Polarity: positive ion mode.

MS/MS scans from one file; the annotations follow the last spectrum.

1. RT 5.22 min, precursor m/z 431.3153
70-100% | 413.3062 [C27H41O3+], 105.0700 [C8H9+]
10-30% | 414.3101, 395.2939 [C27H39O2+], 253.1963, 199.1483 [C15H19+], 159.1175 [C12H15+], 147.1169 [C11H15+], 145.1014 [C11H13+], 121.1013 [C9H13+], 121.0650, 119.0855 [C9H11+], 113.0963 [C7H13O+], 109.1013 [C8H13+], 107.0853 [C8H11+], 95.0857 [C7H11+], 93.0702 [C7H9+], 81.0702 [C6H9+]
0-10% | 367.2997, 255.2107 [C19H27+], 213.1634 [C16H21+], 211.1488, 185.1321 [C14H17+], 161.1327 [C12H17+], 157.1013 [C12H13+], 135.1171 [C10H15+], 133.1014 [C10H13+], 67.0547 [C5H7+]
2. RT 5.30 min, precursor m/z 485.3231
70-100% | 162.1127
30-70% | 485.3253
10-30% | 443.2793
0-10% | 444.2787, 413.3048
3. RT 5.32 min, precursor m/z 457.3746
70-100% | 457.3763 [precursor]
10-30% | 175.1193 [C6H15N4O2+], 158.0928 [C6H12N3O2+], 140.0684 [C5H8N4O+•], 116.0710 [C5H10NO2+], 70.0655 [C4H8N+]
0-10% | 439.3670, 422.3386 [C24H44N3O3+], 380.3173 [C23H42NO3+], 379.3323 [C23H43N2O2+], 159.1170 [C12H15+], 149.1326 [C11H17+], 149.0961 [C10H13O+], 141.0720, 135.1168 [C10H15+], 121.1014 [C9H13+], 119.0858 [C9H11+], 115.0867 [C5H11N2O+], 112.0869 [C5H10N3+], 109.1016 [C8H13+], 107.0858 [C8H11+], 97.1010 [C7H13+], 95.0856 [C7H11+], 93.0699 [C7H9+], 81.0702 [C6H9+], 69.0704 [C5H9+], 67.0547 [C5H7+], 60.0561
4. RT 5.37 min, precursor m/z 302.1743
70-100% | 302.1747 [precursor], 153.0912 [C9H13O2+]
10-30% | 284.1644 [C18H22NO2+], 209.1177 [C12H17O3+], 181.1225 [C11H17O2+], 107.0857 [C8H11+], 57.0340 [C3H5O+]
0-10% | 228.1382 [C15H18NO+], 191.1066 [C12H15O2+], 180.1022 [C10H14NO2+], 165.1279 [C11H17O+], 163.1118 [C11H15O+], 154.0943, 135.0804 [C9H11O+], 125.0961 [C8H13O+], 119.0860, 109.1012 [C8H13+], 97.1013, 95.0858 [C7H11+], 93.0700 [C7H9+], 83.0857 [C6H11+], 81.0700 [C6H9+], 69.0703 [C5H9+]
5. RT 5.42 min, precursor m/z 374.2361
70-100% | 355.2630, 193.1952 [C14H25+], 95.0856 [C7H11+], 81.0701 [C6H9+]
30-70% | 356.2667, 235.2059 [C16H27O+], 217.1952 [C16H25+], 161.1328 [C12H17+], 147.1169 [C11H15+], 135.1169 [C10H15+], 133.1012 [C10H13+], 123.1169 [C9H15+], 121.1012 [C9H13+], 119.0856 [C9H11+], 109.1013 [C8H13+], 97.1013 [C7H13+], 83.0857 [C6H11+], 69.0702 [C5H9+], 67.0546 [C5H7+]
10-30% | 357.2088 [C19H33O4S+], 225.1669 [C14H25S+], 145.1011 [C11H13+], 123.0803 [C8H11O+], 111.1169 [C8H15+], 107.0855 [C8H11+], 105.0699 [C8H9+], 93.0701 [C7H9+], 55.0548 [C4H7+]
6. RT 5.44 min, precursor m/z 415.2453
70-100% | 415.2448 [precursor]
30-70% | 383.2197 [C22H32NaO4+]
10-30% | 397.3116, 397.2349 [C23H34NaO4+], 365.2088, 119.0855 [C9H11+]
0-10% | 384.2229, 353.1258, 255.2118 [C19H27+], 253.1948, 173.1326 [C13H17+], 161.1330 [C12H17+], 160.0607, 150.0186, 147.1164, 145.1021 [C11H13+], 133.1011 [C10H13+], 131.0857 [C10H11+], 123.1169 [C9H15+], 121.1012 [C9H13+], 109.1015 [C8H13+], 107.0857 [C8H11+], 97.1011 [C7H13+], 95.0856 [C7H11+], 90.9766, 81.0703 [C6H9+], 67.0546 [C5H7+], 61.9487
7. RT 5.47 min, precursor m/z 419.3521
70-100% | 401.3420 [C27H45O2+]
30-70% | 105.0702 [C8H9+], 99.0803 [C6H11O+], 81.0702 [C6H9+]
10-30% | 273.2212 [C19H29O+], 257.2268 [C19H29+], 255.2106, 127.1117 [C8H15O+], 126.0219, 121.1017 [C9H13+], 109.1012 [C8H13+], 95.0856 [C7H11+], 90.9767
0-10% | 402.3461, 173.1315, 161.1323 [C12H17+], 159.1178 [C12H15+], 147.1171 [C11H15+], 133.1010 [C10H13+], 121.0652 [C8H9O+], 107.0857 [C8H11+], 106.0734, 93.0699 [C7H9+], 83.0855 [C6H11+], 71.0860, 69.0703 [C5H9+], 67.0545 [C5H7+], 57.9450
8. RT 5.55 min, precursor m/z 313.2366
70-100% | 295.2264 [C18H31O3+]
30-70% | 277.2161 [C18H29O2+], 111.0805 [C7H11O+]
10-30% | 266.9116, 248.9011, 220.9059, 192.9106, 165.1271 [C11H17O+], 151.1121 [C10H15O+], 133.1012 [C10H13+], 121.1014 [C9H13+], 113.0963 [C7H13O+], 109.1014 [C8H13+], 107.0856 [C8H11+], 95.0856 [C7H11+], 93.0700 [C7H9+], 91.0543 [C7H7+], 85.1015 [C6H13+], 84.9599, 81.0700 [C6H9+], 71.0496 [C4H7O+], 67.0547 [C5H7+], 55.0184 [C3H3O+]
0-10% | 135.1168 [C10H15+], 127.1120 [C8H15O+], 97.1014 [C7H13+], 83.0858 [C6H11+], 79.0544 [C6H7+]
9. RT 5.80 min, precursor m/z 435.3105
70-100% | 131.0856 [C10H11+], 91.0542 [C7H7+]
30-70% | 185.1327 [C14H17+], 171.1170 [C13H15+], 169.1012 [C13H13+], 159.1172 [C12H15+], 157.1015 [C12H13+], 145.1015 [C11H13+], 143.0856 [C11H11+], 133.1013 [C10H13+], 129.0701 [C10H9+], 119.0856 [C9H11+], 117.0700 [C9H9+], 107.0858 [C8H11+], 105.0700 [C8H9+], 95.0857 [C7H11+], 93.0701 [C7H9+], 81.0701 [C6H9+], 79.0545 [C6H7+], 67.0546 [C5H7+]
10-30% | 211.1488 [C16H19+], 197.1319 [C15H17+], 183.1171 [C14H15+], 173.1324 [C13H17+], 161.1336, 121.1013 [C9H13+], 71.0495 [C4H7O+], 57.0341 [C3H5O+]
10. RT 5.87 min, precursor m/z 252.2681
70-100% | 252.2687 [precursor]
30-70% | 56.0500 [C3H6N+]
10-30% | 95.0856 [C7H11+], 81.0701 [C6H9+], 69.0703 [C5H9+], 67.0547 [C5H7+]
0-10% | 217.1961, 206.1545, 196.0834, 196.0607, 135.1180, 133.1015, 109.1012 [C8H13+], 104.1384, 97.1011 [C7H13+], 83.0857 [C6H11+], 80.9479, 57.0703 [C4H9+], 55.0549 [C4H7+]
11. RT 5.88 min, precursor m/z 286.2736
70-100% | 286.2741 [precursor]
30-70% | 268.2634 [C17H34NO+], 256.2637 [C16H34NO+]
10-30% | 240.2689 [C16H34N+], 95.0856 [C7H11+], 81.0702 [C6H9+], 60.0450 [C2H6NO+], 57.0704 [C4H9+], 56.0501 [C3H6N+]
0-10% | 268.2892, 257.2674, 250.2527 [C17H32N+], 226.2536 [C15H32N+], 121.1013 [C9H13+], 110.8403, 109.1013 [C8H13+], 107.0858 [C8H11+], 97.1017 [C7H13+], 86.0605 [C4H8NO+], 85.1014 [C6H13+], 83.0857 [C6H11+], 71.0859 [C5H11+], 69.0701 [C5H9+], 67.0547 [C5H7+], 55.0547 [C4H7+]
12. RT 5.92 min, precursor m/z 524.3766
70-100% | 75.0266 [C3H7S+]
30-70% | 470.3451 [C30H48NOS+], 92.0529 [C3H10NS+]
10-30% | 471.3466, 379.2986 [C27H39O+], 253.1945 [C19H25+], 241.1949 [C18H25+], 227.1799 [C17H23+], 216.1420 [C11H22NOS+], 213.1628, 159.1174 [C12H15+], 109.1012 [C8H13+], 95.0855 [C7H11+]
0-10% | 435.1834, 422.3422 [C29H44NO+], 380.3035, 281.2267 [C21H29+], 255.2102 [C19H27+], 211.1492, 201.1647 [C15H21+], 185.1319 [C14H17+], 173.1330 [C13H17+], 171.1171 [C13H15+], 161.1330, 157.1011 [C12H13+], 145.1015 [C11H13+], 121.1013 [C9H13+], 107.0856 [C8H11+]
13. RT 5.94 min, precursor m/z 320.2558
70-100% | 320.2566 [precursor]
10-30% | 95.0857 [C7H11+], 81.0699 [C6H9+]
0-10% | 303.2326, 301.2172, 208.1332, 189.1629, 167.1432 [C11H19O+], 151.0748, 149.1320 [C11H17+], 147.1165 [C11H15+], 135.1170 [C10H15+], 133.1015 [C10H13+], 131.0859 [C10H11+], 123.0806 [C8H11O+], 121.1017 [C9H13+], 119.0855 [C9H11+], 109.1011 [C8H13+], 107.0858 [C8H11+], 105.0702 [C8H9+], 97.9913, 93.0700 [C7H9+], 91.0545 [C7H7+], 83.0857 [C6H11+], 79.0545 [C6H7+], 69.0703 [C5H9+], 67.0546 [C5H7+], 55.0549 [C4H7+]
14. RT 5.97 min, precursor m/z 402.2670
70-100% | 95.0856 [C7H11+], 81.0701 [C6H9+]
30-70% | 385.2416 [C21H37O4S+], 383.3315, 339.2365 [C20H35O2S+], 263.2372 [C18H31O+], 245.2264 [C18H29+], 147.1171 [C11H15+], 134.0449 [C4H8NO4+], 133.1014 [C10H13+], 123.1171 [C9H15+], 119.0857 [C9H11+], 109.1012 [C8H13+], 97.1013 [C7H13+], 83.0858 [C6H11+], 69.0702 [C5H9+], 67.0546 [C5H7+], 57.0704 [C4H9+], 55.0547 [C4H7+]
10-30% | 211.2061 [C14H27O+], 163.1482 [C12H19+], 161.1328 [C12H17+], 135.1171 [C10H15+], 121.1013 [C9H13+], 111.1169 [C8H15+], 107.0855 [C8H11+], 105.0700 [C8H9+], 93.0700 [C7H9+]
15. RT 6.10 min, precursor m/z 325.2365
70-100% | 307.2261 [C19H31O3+]
30-70% | 289.2159 [C19H29O2+], 165.1274 [C11H17O+]
10-30% | 261.2208 [C18H29O+], 181.1584 [C12H21O+], 107.0856 [C8H11+], 105.0698 [C8H9+], 99.0806 [C6H11O+], 95.0854 [C7H11+], 93.0698 [C7H9+], 81.0701 [C6H9+], 71.0858 [C5H11+]
0-10% | 308.2921, 275.2019 [C18H27O2+], 272.0331, 251.1646 [C15H23O3+], 173.1320 [C13H17+], 149.1325 [C11H17+], 147.1171 [C11H15+], 135.1167 [C10H15+], 123.1172 [C9H15+], 119.0855 [C9H11+], 109.1013 [C8H13+], 109.0648 [C7H9O+], 83.0857 [C6H11+], 79.0545 [C6H7+], 67.0547 [C5H7+], 55.0550 [C4H7+]
16. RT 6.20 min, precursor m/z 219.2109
70-100% | 219.2111 [precursor], 135.1168 [C10H15+]
30-70% | 163.1483 [C12H19+], 149.1326 [C11H17+], 121.1012 [C9H13+], 107.0856 [C8H11+], 95.0856 [C7H11+], 93.0700 [C7H9+]
10-30% | 177.1642 [C13H21+], 137.1327 [C10H17+], 123.1169 [C9H15+], 109.1014 [C8H13+], 83.0857 [C6H11+], 81.0701 [C6H9+], 79.0545 [C6H7+], 69.0701 [C5H9+], 67.0546 [C5H7+], 57.0705 [C4H9+]
0-10% | 172.9532, 136.1195, 122.1041, 97.1011 [C7H13+], 85.1018, 71.0859 [C5H11+], 58.0736, 56.9653, 55.0548 [C4H7+]
17. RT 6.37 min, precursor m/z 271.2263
70-100% | 113.0961 [C7H13O+], 85.1013 [C6H13+]
30-70% | 271.2266 [precursor], 217.1952 [C16H25+], 97.1012 [C7H13+], 95.0856 [C7H11+], 83.0857 [C6H11+], 81.0701 [C6H9+], 69.0702 [C5H9+]
10-30% | 235.2060 [C16H27O+], 225.2215 [C15H29O+], 161.1328, 151.1482 [C11H19+], 147.1168 [C11H15+], 135.1168 [C10H15+], 133.1012 [C10H13+], 123.1168 [C9H15+], 121.1013 [C9H13+], 119.0856 [C9H11+], 111.1169 [C8H15+], 109.1012 [C8H13+], 107.0856 [C8H11+], 67.0546 [C5H7+], 57.0704 [C4H9+], 55.0547 [C4H7+]
0-10% | 165.1275, 137.1324 [C10H17+], 79.0544 [C6H7+]
18. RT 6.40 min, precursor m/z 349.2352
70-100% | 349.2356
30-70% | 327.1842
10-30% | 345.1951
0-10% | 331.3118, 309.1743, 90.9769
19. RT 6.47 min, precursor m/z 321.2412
70-100% | 321.2414 [precursor], 263.2369 [C18H31O+], 245.2264 [C18H29+], 97.1012 [C7H13+], 83.0857 [C6H11+]
30-70% | 147.1170 [C11H15+], 133.1015 [C10H13+], 121.1014 [C9H13+], 111.1168 [C8H15+], 109.1012 [C8H13+], 95.0855 [C7H11+], 81.0702 [C6H9+], 69.0702 [C5H9+], 57.0703 [C4H9+], 55.0548 [C4H7+]
10-30% | 303.2305, 281.2472, 179.1436, 165.1274 [C11H17O+], 161.1332 [C12H17+], 137.1330 [C10H17+], 135.1169 [C10H15+], 119.0859 [C9H11+], 105.0699 [C8H9+], 93.0701 [C7H9+], 85.1014, 71.0860, 67.0546 [C5H7+]
20. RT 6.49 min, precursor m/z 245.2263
70-100% | 245.2263 [precursor]
30-70% | 161.1324 [C12H17+], 133.1015 [C10H13+]
10-30% | 175.1482 [C13H19+], 163.1481 [C12H19+], 149.1327 [C11H17+], 147.1168 [C11H15+], 135.1170 [C10H15+], 121.1013 [C9H13+], 119.0855 [C9H11+], 109.1013 [C8H13+], 107.0857 [C8H11+], 105.0702 [C8H9+], 95.0857 [C7H11+], 93.0699 [C7H9+], 91.0543 [C7H7+], 81.0702 [C6H9+], 79.0544 [C6H7+], 67.0546 [C5H7+], 57.0704 [C4H9+]
0-10% | 239.8084, 203.1793 [C15H23+], 189.1634 [C14H21+], 137.1324 [C10H17+], 123.1165 [C9H15+], 117.0696 [C9H9+], 69.0702 [C5H9+], 55.0547 [C4H7+]
21. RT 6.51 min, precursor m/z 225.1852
70-100% | 189.1638 [C14H21+]
30-70% | 207.1747 [C14H23O+], 147.1169 [C11H15+], 133.1013, 109.1013 [C8H13+], 97.1012 [C7H13+], 95.0856 [C7H11+], 83.0857 [C6H11+], 81.0702 [C6H9+], 69.0702 [C5H9+], 55.0548 [C4H7+]
10-30% | 165.1647 [C12H21+], 163.1479 [C12H19+], 162.0079, 161.9694, 151.1121 [C10H15O+], 149.1324 [C11H17+], 135.1170 [C10H15+], 123.1169 [C9H15+], 121.1014 [C9H13+], 119.0855 [C9H11+], 117.9797, 111.1168 [C8H15+], 107.0857 [C8H11+], 105.0699 [C8H9+], 93.0700 [C7H9+], 91.0545, 67.0546 [C5H7+]
22. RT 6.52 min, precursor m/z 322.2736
70-100% | 97.1012 [C7H13+], 83.0857 [C6H11+], 69.0702 [C5H9+]
30-70% | 263.2368 [C18H31O+], 245.2265 [C18H29+], 133.1012 [C10H13+], 111.1169 [C8H15+], 109.1012 [C8H13+], 95.0856 [C7H11+], 81.0701 [C6H9+]
10-30% | 189.1639 [C14H21+], 175.1483 [C13H19+], 165.1275 [C11H17O+], 163.1482 [C12H19+], 161.1327 [C12H17+], 149.1327 [C11H17+], 147.1169 [C11H15+], 135.1169 [C10H15+], 125.1327 [C9H17+], 123.1169 [C9H15+], 121.1013 [C9H13+], 119.0856 [C9H11+], 107.0856 [C8H11+], 93.0699 [C7H9+], 71.0859 [C5H11+], 67.0546 [C5H7+], 57.0704 [C4H9+], 55.0547 [C4H7+]

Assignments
1 (431.3153): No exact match. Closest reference: Muricholic acid, CC(CCC(=O)O)C1CCC2C3C(O)C(O)C4CC(O)CCC4(C)C3CCC12C ([M+H-2H2O]+ 373.2737), shifted by +58.0419 (+C3H6O). That gives C27H43O4+. The scaffold is a hypothesis.
2 (485.3231): No annotation.
3 (457.3746): Ion C24H49N4O4+, likely [M+H]+ of C24H48N4O4; structure open. Class: Carboxylic acids and derivatives. Confidence 0.96.
Ranked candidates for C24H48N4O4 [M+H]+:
6% CCCCCCCCCCCCCCCC(O)CC(=O)NC(CCCNC(=N)N)C(=O)O (in silico)
5% CCCCCCC(O)CCCCCCCCCCC(=O)NC(CCCNC(=N)N)C(=O)O (in silico)
89% other
4 (302.1743): Composition C18H24NO3+; not identified further.
5 (374.2361): Composition C19H36NO4S+; not identified further. Confidence 0.97.
6 (415.2453): Ion C23H36NaO5+, likely [M+Na]+ of C23H36O5; structure open.
7 (419.3521): Composition C27H47O3+; not identified further. Class: Steroids and steroid derivatives.
8 (313.2366): Ion C18H33O4+, likely [M+H]+ of C18H32O4; structure open.
9 (435.3105): Ion C26H43O5+, likely [M+H]+ of C26H42O5; structure open.
10 (252.2681): Composition C17H34N+; not identified further. Confidence 0.99.
11 (286.2736): Composition C17H36NO2+; not identified further. Class: Organooxygen compounds.
12 (524.3766): Ion C30H54NO4S+, likely [M+H]+ of C30H53NO4S; structure open. Class: Steroids and steroid derivatives. Confidence 0.98.
Ranked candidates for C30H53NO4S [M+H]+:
22% CSCCNC(=O)C(C)CCCC(C)C1CCC2C3C(O)CC4CC(O)CCC4(C)C3CC(O)C12C (in silico)
78% other
13 (320.2558): Composition C18H35NNaO2+; not identified further. Another ion of the same compound would help confirm this.
14 (402.2670): Ion C21H40NO4S+, likely [M+H]+ of C21H39NO4S; structure open. Confidence 0.94.
Ranked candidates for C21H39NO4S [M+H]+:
34% 4-(2-amino-2-carboxyethyl)sulfanyloctadec-5-enoic acid, CCCCCCCCCCCCC=CC(CCC(=O)O)SCC(N)C(=O)O
4% CCCCCCCCC=CCCCCCC(CC(=O)O)SCC(N)C(=O)O (in silico)
62% other
15 (325.2365): Ion C19H33O4+, likely [M+H]+ of C19H32O4; structure open.
16 (219.2109): Composition C16H27+; not identified further.
17 (271.2263): Ion C16H31O3+, likely [M+H]+ of C16H30O3; structure open. Confidence 0.88.
18 (349.2352): Unassigned.
19 (321.2412): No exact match. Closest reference: bempedoic acid, CC(C)(CCCCCC(O)CCCCCC(C)(C)C(=O)O)C(=O)O ([M+H-2H2O]+ 309.2424), shifted by +12.0000 (+C). That gives C20H33O3+. The formula is firmer than the structure.
20 (245.2263): Composition C18H29+; not identified further. Confidence 1.00.
21 (225.1852): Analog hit: 12-Hydroxy lauric acid | O=C(O)CCCCCCCCCCCO | [M+H-H2O]+ | delta +26.0157 | +C2H2. Ion formula C14H25O2+. Suggests C2H2 more (two carbons and a double bond). The link is tentative.
22 (322.2736): Composition C20H36NO2+; not identified further.
